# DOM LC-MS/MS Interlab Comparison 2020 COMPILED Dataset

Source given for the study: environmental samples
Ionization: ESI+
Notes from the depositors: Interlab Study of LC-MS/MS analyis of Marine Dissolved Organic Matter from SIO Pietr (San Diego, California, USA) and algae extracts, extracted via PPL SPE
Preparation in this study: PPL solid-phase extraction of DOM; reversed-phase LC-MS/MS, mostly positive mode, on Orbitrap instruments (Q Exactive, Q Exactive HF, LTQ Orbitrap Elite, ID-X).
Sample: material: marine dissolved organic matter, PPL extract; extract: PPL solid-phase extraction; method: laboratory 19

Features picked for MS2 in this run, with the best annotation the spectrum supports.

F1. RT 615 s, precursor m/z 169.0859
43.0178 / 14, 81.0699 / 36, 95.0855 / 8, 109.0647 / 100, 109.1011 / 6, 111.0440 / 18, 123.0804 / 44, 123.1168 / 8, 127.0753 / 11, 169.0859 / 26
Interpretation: The ion is C9H13O3+.
Peaks: 43.0178 = C2H3O+ | 81.0699 = C6H9+ loss of C3H4O3 | 95.0855 = C7H11+ loss of C2H2O3 | 109.0647 = C7H9O+ loss of C2H4O2 | 111.0440 = C6H7O2+ loss of C3H6O | 127.0753 = C7H11O2+ loss of C2H2O | 169.0859 = C9H13O3+ precursor

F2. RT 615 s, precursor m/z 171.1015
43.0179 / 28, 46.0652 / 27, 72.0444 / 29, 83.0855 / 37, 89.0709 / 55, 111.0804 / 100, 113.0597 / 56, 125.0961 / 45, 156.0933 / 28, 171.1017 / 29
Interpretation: Ion C9H15O3+, likely [M+H]+ of C9H14O3; structure open.
Peaks: 43.0179 = C2H3O+ | 83.0855 = C6H11+ loss of C3H4O3 | 111.0804 = C7H11O+ loss of C2H4O2 | 113.0597 = C6H9O2+ loss of C3H6O | 125.0961 = C8H13O+ loss of CH2O2 | 171.1017 = C9H15O3+ precursor

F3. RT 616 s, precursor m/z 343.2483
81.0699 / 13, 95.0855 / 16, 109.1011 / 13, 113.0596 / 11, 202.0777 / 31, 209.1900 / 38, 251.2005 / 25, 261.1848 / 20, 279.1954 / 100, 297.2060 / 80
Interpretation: Ion C19H35O5+, likely [M+H]+ of C19H34O5; structure open.
Peaks: 81.0699 = C6H9+ | 95.0855 = C7H11+ | 109.1011 = C8H13+ | 113.0596 = C6H9O2+ | 209.1900 = C14H25O+ | 251.2005 = C16H27O2+ loss of C3H8O3 | 261.1848 = C17H25O2+ loss of C2H10O3 | 279.1954 = C17H27O3+ loss of C2H8O2 | 297.2060 = C17H29O4+ loss of C2H6O

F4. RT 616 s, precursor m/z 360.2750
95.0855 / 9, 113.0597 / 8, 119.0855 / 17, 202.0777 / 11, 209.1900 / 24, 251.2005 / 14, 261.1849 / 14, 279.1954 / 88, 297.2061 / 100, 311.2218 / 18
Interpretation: Ion C19H38NO5+, likely [M+NH4]+ of C19H34O5; structure open.
Peaks: 95.0855 = C7H11+ | 113.0597 = C6H9O2+ | 119.0855 = C9H11+ | 209.1900 = C14H25O+ | 251.2005 = C16H27O2+ | 261.1849 = C17H25O2+ loss of C2H13NO3 | 279.1954 = C17H27O3+ loss of C2H11NO2 | 297.2061 = C17H29O4+ loss of C2H9NO | 311.2218 = C18H31O4+ loss of CH7NO

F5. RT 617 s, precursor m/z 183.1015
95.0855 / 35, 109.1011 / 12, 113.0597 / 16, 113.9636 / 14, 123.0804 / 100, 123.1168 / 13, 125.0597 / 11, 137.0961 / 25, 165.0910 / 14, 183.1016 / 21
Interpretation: Ion C10H15O3+, likely [M+H]+ of C10H14O3; structure open.
Peaks: 95.0855 = C7H11+ loss of C3H4O3 | 109.1011 = C8H13+ loss of C2H2O3 | 113.0597 = C6H9O2+ loss of C4H6O | 125.0597 = C7H9O2+ loss of C3H6O | 137.0961 = C9H13O+ loss of CH2O2 | 165.0910 = C10H13O2+ loss of H2O | 183.1016 = C10H15O3+ precursor

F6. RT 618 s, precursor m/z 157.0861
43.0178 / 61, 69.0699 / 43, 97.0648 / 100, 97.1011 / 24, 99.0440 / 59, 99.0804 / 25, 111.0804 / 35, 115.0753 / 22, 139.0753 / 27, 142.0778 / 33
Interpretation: The ion is C8H13O3+.
Peaks: 43.0178 = C2H3O+ | 69.0699 = C5H9+ loss of C3H4O3 | 97.0648 = C6H9O+ loss of C2H4O2 | 99.0440 = C5H7O2+ loss of C3H6O | 99.0804 = C6H11O+ loss of C2H2O2 | 111.0804 = C7H11O+ loss of CH2O2 | 115.0753 = C6H11O2+ loss of C2H2O | 139.0753 = C8H11O2+ loss of H2O

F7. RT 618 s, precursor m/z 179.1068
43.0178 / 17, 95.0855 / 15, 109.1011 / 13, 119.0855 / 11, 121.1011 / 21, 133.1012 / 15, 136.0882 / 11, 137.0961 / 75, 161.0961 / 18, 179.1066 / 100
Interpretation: The ion is C11H15O2+. Class: Organooxygen compounds.
Peaks: 43.0178 = C2H3O+ | 95.0855 = C7H11+ loss of C4H4O2 | 109.1011 = C8H13+ loss of C3H2O2 | 119.0855 = C9H11+ loss of C2H4O2 | 133.1012 = C10H13+ loss of CH2O2 | 136.0882 = C9H12O+• | 137.0961 = C9H13O+ loss of C2H2O | 161.0961 = C11H13O+ loss of H2O | 179.1066 = C11H15O2+ precursor

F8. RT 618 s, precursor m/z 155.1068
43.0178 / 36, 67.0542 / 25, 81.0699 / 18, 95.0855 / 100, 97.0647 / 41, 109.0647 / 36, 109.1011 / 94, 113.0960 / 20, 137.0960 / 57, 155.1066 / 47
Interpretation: Ion C9H15O2+, likely [M+H]+ of C9H14O2; structure open.
Peaks: 43.0178 = C2H3O+ | 67.0542 = C5H7+ loss of C4H8O2 | 81.0699 = C6H9+ loss of C3H6O2 | 95.0855 = C7H11+ loss of C2H4O2 | 97.0647 = C6H9O+ loss of C3H6O | 109.0647 = C7H9O+ loss of C2H6O | 109.1011 = C8H13+ loss of CH2O2 | 113.0960 = C7H13O+ loss of C2H2O | 137.0960 = C9H13O+ loss of H2O | 155.1066 = C9H15O2+ precursor

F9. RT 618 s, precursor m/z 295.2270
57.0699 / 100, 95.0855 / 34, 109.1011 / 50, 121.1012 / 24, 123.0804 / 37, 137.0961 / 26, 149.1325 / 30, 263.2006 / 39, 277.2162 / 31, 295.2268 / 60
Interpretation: The ion is C18H31O3+.
Peaks: 57.0699 = C4H9+ | 95.0855 = C7H11+ | 109.1011 = C8H13+ | 137.0961 = C9H13O+ | 149.1325 = C11H17+ | 263.2006 = C17H27O2+ loss of CH4O | 277.2162 = C18H29O2+ loss of H2O | 295.2268 = C18H31O3+ precursor

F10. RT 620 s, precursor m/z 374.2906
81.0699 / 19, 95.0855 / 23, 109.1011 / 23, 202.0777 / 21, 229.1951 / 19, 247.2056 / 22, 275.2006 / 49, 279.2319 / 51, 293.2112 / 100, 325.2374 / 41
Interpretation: Ion C20H40NO5+, likely [M+NH4]+ of C20H36O5; structure open.
Peaks: 81.0699 = C6H9+ | 95.0855 = C7H11+ | 109.1011 = C8H13+ | 229.1951 = C17H25+ | 247.2056 = C17H27O+ | 275.2006 = C18H27O2+ loss of C2H13NO3 | 279.2319 = C18H31O2+ loss of C2H9NO3 | 293.2112 = C18H29O3+ loss of C2H11NO2 | 325.2374 = C19H33O4+ loss of CH7NO

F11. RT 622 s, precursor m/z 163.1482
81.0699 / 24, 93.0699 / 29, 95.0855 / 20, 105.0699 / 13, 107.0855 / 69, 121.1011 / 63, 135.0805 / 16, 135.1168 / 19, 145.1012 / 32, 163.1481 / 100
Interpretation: The ion is C12H19+.
Peaks: 81.0699 = C6H9+ loss of C6H10 | 93.0699 = C7H9+ loss of C5H10 | 95.0855 = C7H11+ loss of C5H8 | 105.0699 = C8H9+ loss of C4H10 | 107.0855 = C8H11+ loss of C4H8 | 135.1168 = C10H15+ loss of C2H4 | 163.1481 = C12H19+ precursor

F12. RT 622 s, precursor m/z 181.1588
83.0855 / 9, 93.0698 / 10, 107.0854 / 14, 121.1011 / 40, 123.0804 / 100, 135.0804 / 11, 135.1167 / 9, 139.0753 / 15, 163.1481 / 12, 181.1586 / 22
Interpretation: The ion is C12H21O+.
Peaks: 83.0855 = C6H11+ loss of C6H10O | 93.0698 = C7H9+ loss of C5H12O | 107.0854 = C8H11+ loss of C4H10O | 135.1167 = C10H15+ loss of C2H6O | 163.1481 = C12H19+ loss of H2O | 181.1586 = C12H21O+ precursor
